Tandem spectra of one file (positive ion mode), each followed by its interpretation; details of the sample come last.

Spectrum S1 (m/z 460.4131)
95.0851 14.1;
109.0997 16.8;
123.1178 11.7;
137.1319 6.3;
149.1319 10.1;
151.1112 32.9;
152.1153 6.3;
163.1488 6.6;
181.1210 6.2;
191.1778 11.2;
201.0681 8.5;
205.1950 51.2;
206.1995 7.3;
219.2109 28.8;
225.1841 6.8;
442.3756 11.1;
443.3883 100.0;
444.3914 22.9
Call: Ion C30H54NO2+, likely [M+NH4]+ of C30H50O2; structure open. Estimated probability 0.95. RT = 968 s.
Annotated peaks: 443.3883 C30H51O2+ (NH3 lost) | 225.1841 C14H25O2+ | 219.2109 C16H27+ | 205.1950 C15H25+ | 191.1778 C14H23+ | 181.1210 C11H17O2+ | 163.1488 C12H19+ | 151.1112 C10H15O+ | 137.1319 C10H17+ | 123.1178 C9H15+ | 109.0997 C8H13+ | 95.0851 C7H11+

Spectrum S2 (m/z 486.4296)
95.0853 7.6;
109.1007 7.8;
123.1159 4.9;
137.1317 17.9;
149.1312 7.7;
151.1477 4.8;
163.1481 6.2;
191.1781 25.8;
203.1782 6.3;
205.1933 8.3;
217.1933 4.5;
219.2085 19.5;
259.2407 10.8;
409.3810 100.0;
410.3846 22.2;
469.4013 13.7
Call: Ion C32H56NO2+, likely [M+NH4]+ of C32H52O2; structure open. Likely class: Prenol lipids. Estimated probability 0.94. RT = 1124 s.
Annotated peaks: 469.4013 C32H53O2+ (NH3 lost) | 409.3810 C30H49+ (C2H7NO2 lost) | 259.2407 C19H31+ | 219.2085 C16H27+ | 217.1933 C16H25+ | 205.1933 C15H25+ | 203.1782 C15H23+ | 191.1781 C14H23+ | 163.1481 C12H19+ | 151.1477 C11H19+ | 137.1317 C10H17+ | 123.1159 C9H15+ | 109.1007 C8H13+ | 95.0853 C7H11+
Ranked candidates for C32H52O2 [M+NH4]+: lupeol acetate, C=C(C)C1CCC2(C)CCC3(C)C(CCC4C5(C)CCC(OC(C)=O)C(C)(C)C5CCC43C)C12 (0.19) | taraxasterol acetate, C=C1CCC2(C)CCC3(C)C(CCC4C5(C)CCC(OC(C)=O)C(C)(C)C5CCC43C)C2C1C (0.12) | Germanicol acetate, CC(=O)OC1CCC2(C)C(CCC3(C)C2CCC2C4=CC(C)(C)CCC4(C)CCC23C)C1(C)C (0.09) | other (0.60)

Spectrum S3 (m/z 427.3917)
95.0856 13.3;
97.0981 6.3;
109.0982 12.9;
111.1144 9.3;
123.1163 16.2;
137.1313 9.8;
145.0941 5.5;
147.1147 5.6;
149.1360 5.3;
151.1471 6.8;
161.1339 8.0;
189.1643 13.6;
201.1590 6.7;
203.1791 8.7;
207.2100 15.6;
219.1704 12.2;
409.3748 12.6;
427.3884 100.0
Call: The ion is C30H51O+. Estimated probability 0.99. RT = 1148 s.
Annotated peaks: 427.3884 C30H51O+ precursor | 207.2100 C15H27+ | 203.1791 C15H23+ | 189.1643 C14H21+ | 151.1471 C11H19+ | 147.1147 C11H15+ | 137.1313 C10H17+ | 123.1163 C9H15+ | 95.0856 C7H11+
Ranked candidates for C30H50O [M+H]+: cycloartenol, CC(C)=CCCC(C)C1CCC2(C)C3CCC4C(C)(C)C(O)CCC45CC35CCC12C (0.12) | cycloeucalenol, C=C(CCC(C)C1CCC2(C)C3CCC4C(C)C(O)CCC45CC35CCC12C)C(C)C (0.07) | Simiarenol, CC(C)C1CCC2C1(C)CCC1(C)C3CC=C4C(CCC(O)C4(C)C)C3(C)CCC21C (0.05) | other (0.76)

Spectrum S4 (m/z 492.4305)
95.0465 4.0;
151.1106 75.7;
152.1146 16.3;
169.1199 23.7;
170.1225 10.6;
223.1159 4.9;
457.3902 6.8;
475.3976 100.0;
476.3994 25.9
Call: Not annotated. RT = 1153 s

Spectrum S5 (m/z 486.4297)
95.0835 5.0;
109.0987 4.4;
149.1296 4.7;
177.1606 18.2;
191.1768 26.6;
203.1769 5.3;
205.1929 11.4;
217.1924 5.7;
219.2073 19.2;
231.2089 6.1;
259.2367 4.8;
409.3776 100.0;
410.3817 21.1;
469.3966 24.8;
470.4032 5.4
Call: Ion C32H56NO2+, likely [M+NH4]+ of C32H52O2; structure open. Likely class: Prenol lipids. Estimated probability 0.94. RT = 1158 s.
Annotated peaks: 470.4032 C31H52NO2+ (CH4 lost) | 409.3776 C30H49+ (C2H7NO2 lost) | 231.2089 C17H27+ | 217.1924 C16H25+ | 205.1929 C15H25+ | 203.1769 C15H23+ | 191.1768 C14H23+ | 95.0835 C7H11+
Ranked candidates for C32H52O2 [M+NH4]+: lupeol acetate, C=C(C)C1CCC2(C)CCC3(C)C(CCC4C5(C)CCC(OC(C)=O)C(C)(C)C5CCC43C)C12 (0.19) | taraxasterol acetate, C=C1CCC2(C)CCC3(C)C(CCC4C5(C)CCC(OC(C)=O)C(C)(C)C5CCC43C)C2C1C (0.12) | Germanicol acetate, CC(=O)OC1CCC2(C)C(CCC3(C)C2CCC2C4=CC(C)(C)CCC4(C)CCC23C)C1(C)C (0.09) | other (0.60)

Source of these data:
Source: Euphorbia milii
Instrument: Maxis II q-TOF
Preparation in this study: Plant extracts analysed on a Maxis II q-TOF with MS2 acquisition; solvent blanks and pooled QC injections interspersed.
Title: Various plant parts
